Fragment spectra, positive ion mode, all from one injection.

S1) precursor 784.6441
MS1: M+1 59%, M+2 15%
79.0546, 40
81.0703, 131 C6H9+
86.0967, 42
91.0545, 48 C7H7+
93.0702, 66 C7H9+
95.0859, 111 C7H11+
107.0857, 67 C8H11+
109.1012, 78 C8H13+
121.1012, 62 C9H13+
123.1167, 56 C9H15+
133.1012, 74 C10H13+
135.1168, 82 C10H15+
163.1479, 48 C12H19+
184.0730, 1000
185.0766, 74
263.2361, 43
285.2437, 41 C17H33O3+
337.2723, 82
463.3768, 74
487.3771, 257 C31H51O4+
489.3933, 137 C31H53O4+
515.4088, 63 C33H55O4+
517.4260, 70 C33H57O4+
519.4401, 100 C33H59O4+
539.4082, 71 C35H55O4+
543.4421, 58 C35H59O4+
597.4867, 138 C39H65O4+
599.5034, 212 C39H67O4+
Result: Level 3: TG 46:6 | C49H82O6 | [M+NH4]+. Elutes at 13.4 min. Energy setting: 25.

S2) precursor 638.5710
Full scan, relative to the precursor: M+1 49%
81.0701, 119 C6H9+
83.0859, 82 C6H11+
85.0658, 40 C5H9O+
85.1014, 53 C6H13+
95.0856, 129 C7H11+
97.1014, 72 C7H13+
102.1275, 68 C6H16N+
107.0857, 63 C8H11+
109.1010, 76 C8H13+
122.0155, 45
123.1168, 52 C9H15+
264.2675, 68
265.2522, 65 C18H33O+
335.9758, 51
337.2723, 426
339.2878, 850
340.2918, 66
341.3035, 616
351.2500, 56
603.5323, 1000
620.6153, 122
Result: Lipid: DG 36:2 (C39H72O5, [M+NH4]+). Elutes at 13.4 min. Energy setting: 25.

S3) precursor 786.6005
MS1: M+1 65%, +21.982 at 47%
86.0968, 38
184.0729, 1000 C5H15NO4P+
645.6157, 72
786.6080, 61 precursor
Result: phosphatidylcholine; PC 36:2; C44H84NO8P; [M+H]+. Elutes at 13.3 min. Energy setting: 25.

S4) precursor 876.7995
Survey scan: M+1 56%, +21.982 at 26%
81.0704, 192 C6H9+
83.0860, 134 C6H11+
85.1016, 84 C6H13+
88.1126, 94 C5H14N+
95.0859, 236 C7H11+
97.1013, 114 C7H13+
102.1279, 41 C6H16N+
109.1012, 158 C8H13+
111.1168, 68 C8H15+
121.1011, 79 C9H13+
123.1166, 91 C9H15+
135.1168, 62 C10H15+
137.1321, 46 C10H17+
149.1326, 42 C11H17+
184.0728, 94
239.2359, 88
263.2359, 76
265.2526, 81 C18H33O+
301.2394, 46 C17H33O4+
313.2733, 66 C19H37O3+
575.5022, 736 C37H67O4+
576.5068, 78
577.5175, 871
578.5196, 62
579.5332, 853
596.4349, 75
602.5253, 83
603.5346, 1000 C39H71O4+
Result: triacylglycerol; TG 52:2; C55H102O6; [M+NH4]+. Elutes at 13.4 min. Energy setting: 25.

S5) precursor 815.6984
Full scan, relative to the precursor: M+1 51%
86.0968, 39
184.0729, 1000 C5H15NO4P+
Result: [M+H]+ of SM 42:1;O2, C47H95N2O6P. Elutes at 13.3 min. Energy setting: 25.

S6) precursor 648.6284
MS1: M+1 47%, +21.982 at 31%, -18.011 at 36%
250.2522, 94
252.2677, 60
262.2522, 1000
264.2678, 534
280.2625, 141
282.2780, 78
612.6080, 68 C42H78NO+ (2 H2O lost)
630.6180, 167 C42H80NO2+ (H2O lost)
Result: Fragments are those of a ceramide. Mass fits Cer 42:2;O2, C42H81NO3, as [M+H]+. Elutes at 13.4 min. Energy setting: 25.

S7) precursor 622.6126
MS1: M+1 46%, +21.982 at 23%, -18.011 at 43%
250.2522, 75
252.2677, 109
264.2680, 1000 C18H34N+
282.2782, 151
586.5907, 49 C40H76NO+ (2 H2O lost)
604.6035, 130 C40H78NO2+ (H2O lost)
Result: Fragments are those of a ceramide. Mass fits Cer 18:1;O2/22:0, C40H79NO3, as [M+H]+. Elutes at 13.4 min. Energy setting: 25.

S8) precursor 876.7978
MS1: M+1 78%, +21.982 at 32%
81.0704, 213 C6H9+
83.0859, 121 C6H11+
85.1016, 75 C6H13+
88.1123, 47 C5H14N+
95.0858, 251 C7H11+
97.1014, 100 C7H13+
109.1013, 166 C8H13+
111.1166, 53 C8H15+
121.1010, 90 C9H13+
123.1169, 126 C9H15+
135.1167, 64 C10H15+
137.1323, 60 C10H17+
184.0731, 109
239.2363, 82
263.2362, 60
265.2513, 69
301.2188, 56
313.2747, 72 C19H37O3+
535.5252, 101
536.5332, 93
575.5023, 682 C37H67O4+
576.5045, 88
577.5175, 932
578.5221, 75
579.5329, 849
601.5165, 51
602.5230, 79
603.5353, 1000 C39H71O4+
Result: Level 3: TG 52:2 | C55H102O6 | [M+NH4]+. Only the total of carbons and double bonds is known. Elutes at 13.3 min. Energy setting: 25.

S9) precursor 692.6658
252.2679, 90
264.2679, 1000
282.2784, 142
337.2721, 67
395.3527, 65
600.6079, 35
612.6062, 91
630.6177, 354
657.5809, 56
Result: No confident match or formula. Elutes at 13.3 min. Energy setting: 25.

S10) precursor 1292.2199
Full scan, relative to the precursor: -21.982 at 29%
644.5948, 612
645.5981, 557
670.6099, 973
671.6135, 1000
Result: No confident match or formula. Elutes at 13.4 min. Energy setting: 25.

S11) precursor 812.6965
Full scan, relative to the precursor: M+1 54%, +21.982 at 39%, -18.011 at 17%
184.0730, 53
252.2679, 84
264.2679, 1000
282.2783, 102
614.6218, 81
616.6383, 31
632.6332, 150 C42H82NO2+
794.6855, 105 C48H92NO7+ (H2O lost)
Result: Fragments are those of a hexosylceramide. Mass fits HexCer 18:1;O2/24:0, C48H93NO8, as [M+H]+. Elutes at 13.4 min. Energy setting: 25.

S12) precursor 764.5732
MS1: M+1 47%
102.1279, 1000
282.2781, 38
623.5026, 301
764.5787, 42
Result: Unassigned. Elutes at 13.4 min. Energy setting: 25.

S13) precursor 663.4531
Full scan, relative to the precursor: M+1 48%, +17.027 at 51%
341.3050, 41
342.3083, 40
439.2023, 207 C26H32O4P+
495.2648, 1000 C30H40O4P+
551.3273, 742 C34H48O4P+
607.3903, 406 C38H56O4P+ (C4H8 lost)
663.4566, 109 precursor
Result: Neutral formula C42H63O4P ([M+H]+); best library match Tris(2,4-di-tert-butylphenyl)phosphate, SMILES CC(C)(C)c1ccc(OP(=O)(Oc2ccc(C(C)(C)C)cc2C(C)(C)C)Oc2ccc(C(C)(C)C)cc2C(C)(C)C)c(C(C)(C)C)c1. Belongs to Organic phosphoric acids and derivatives. Elutes at 13.4 min. Energy setting: 25.

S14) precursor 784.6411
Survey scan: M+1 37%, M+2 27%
79.0547, 30
81.0703, 74 C6H9+
86.0968, 33
93.0700, 51 C7H9+
95.0858, 78 C7H11+
107.0858, 44 C8H11+
109.1013, 48 C8H13+
121.1010, 43 C9H13+
135.1167, 82 C10H15+
149.1324, 30
184.0730, 1000
185.0764, 74
261.2202, 37
263.2360, 31
337.2726, 41
487.3780, 190 C31H51O4+
489.3929, 241 C31H53O4+
597.4868, 354 C39H65O4+
Result: triacylglycerol; TG 46:6; C49H82O6; [M+NH4]+. Elutes at 13.3 min. Energy setting: 25.

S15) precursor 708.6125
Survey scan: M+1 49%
81.0703, 267 C6H9+
83.0857, 69 C6H11+
85.1013, 51 C6H13+
95.0860, 196 C7H11+
97.1014, 60 C7H13+
99.0805, 96 C6H11O+
109.1012, 157 C8H13+
123.1166, 85 C9H15+
127.1116, 142 C8H15O+
135.1169, 40 C10H15+
211.2052, 58 C14H27O+
239.2362, 63
245.2258, 56 C18H29+
262.2523, 67 C18H32N+
263.2344, 126
409.3323, 105 C25H45O4+
411.3461, 1000 C25H47O4+
435.3458, 576
437.3597, 105
439.2004, 53
463.3774, 597 C29H51O4+
495.2651, 462
547.4702, 558
551.3275, 575
575.5028, 528 C37H67O4+
589.5150, 53
607.3901, 588
663.4527, 430
Result: [M+NH4]+ of TG 40:2, C43H78O6 (rule-based lipid annotation). Elutes at 13.5 min. Energy setting: 25.

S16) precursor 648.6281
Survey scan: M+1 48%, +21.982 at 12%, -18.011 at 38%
252.2680, 95 C17H34N+
264.2679, 1000
282.2785, 137 C18H36NO+
612.6076, 35
630.6186, 133 C42H80NO2+ (H2O lost)
Result: Fragments are those of a ceramide. Mass fits Cer 18:1;O2/24:1, C42H81NO3, as [M+H]+. Elutes at 13.3 min. Energy setting: 25.

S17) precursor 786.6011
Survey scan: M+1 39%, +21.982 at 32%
86.0968, 39
184.0729, 1000 C5H15NO4P+
786.6092, 66 precursor
Result: Lipid: PC 36:2 (C44H84NO8P, [M+H]+). Elutes at 13.4 min. Energy setting: 25.

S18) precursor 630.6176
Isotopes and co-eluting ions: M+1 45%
250.2523, 92 C17H32N+
252.2680, 54 C17H34N+
262.2523, 1000 C18H32N+
264.2678, 493
280.2627, 150
282.2784, 73
612.6068, 60 C42H78NO+ (H2O lost)
630.6177, 147 precursor
Result: Ion formula C42H80NO2+; adduct and structure open. Likely class: Fatty Acyls. Elutes at 13.4 min. Energy setting: 25.

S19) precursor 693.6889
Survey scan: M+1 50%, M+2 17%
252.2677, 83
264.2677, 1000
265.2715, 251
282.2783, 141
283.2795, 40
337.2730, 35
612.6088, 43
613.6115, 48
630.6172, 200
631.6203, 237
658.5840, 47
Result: Unassigned. Elutes at 13.3 min. Energy setting: 25.

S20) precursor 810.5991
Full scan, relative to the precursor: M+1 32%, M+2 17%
86.0967, 43 C5H12N+
184.0728, 1000 C5H15NO4P+
264.2680, 43 C18H34N+
810.5988, 56 precursor
Result: Level 3: PC 38:4 | C46H84NO8P | [M+H]+. Elutes at 13.3 min. Energy setting: 25.

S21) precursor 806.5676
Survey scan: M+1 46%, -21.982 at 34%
86.0968, 46 C5H12N+
184.0730, 1000 C5H15NO4P+
806.5660, 53 precursor
Result: Lipid: PC 38:6 (C46H80NO8P, [M+H]+). Elutes at 13.3 min. Energy setting: 25.

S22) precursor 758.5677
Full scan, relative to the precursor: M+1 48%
86.0969, 40
184.0730, 1000 C5H15NO4P+
758.5676, 48 precursor
Result: [M+H]+ of PC 34:2, C42H80NO8P. Elutes at 13.4 min. Energy setting: 25.

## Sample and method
Sample origin: Mus musculus
Instrument: Thermo Q Exactive Plus Orbitrap
Material: liver
Time: 3 h NAC
Method: positive mode, reversed phase C18
Genotype: wild type
Treatment: 24 h fasting then N-acetylcysteine
Sample: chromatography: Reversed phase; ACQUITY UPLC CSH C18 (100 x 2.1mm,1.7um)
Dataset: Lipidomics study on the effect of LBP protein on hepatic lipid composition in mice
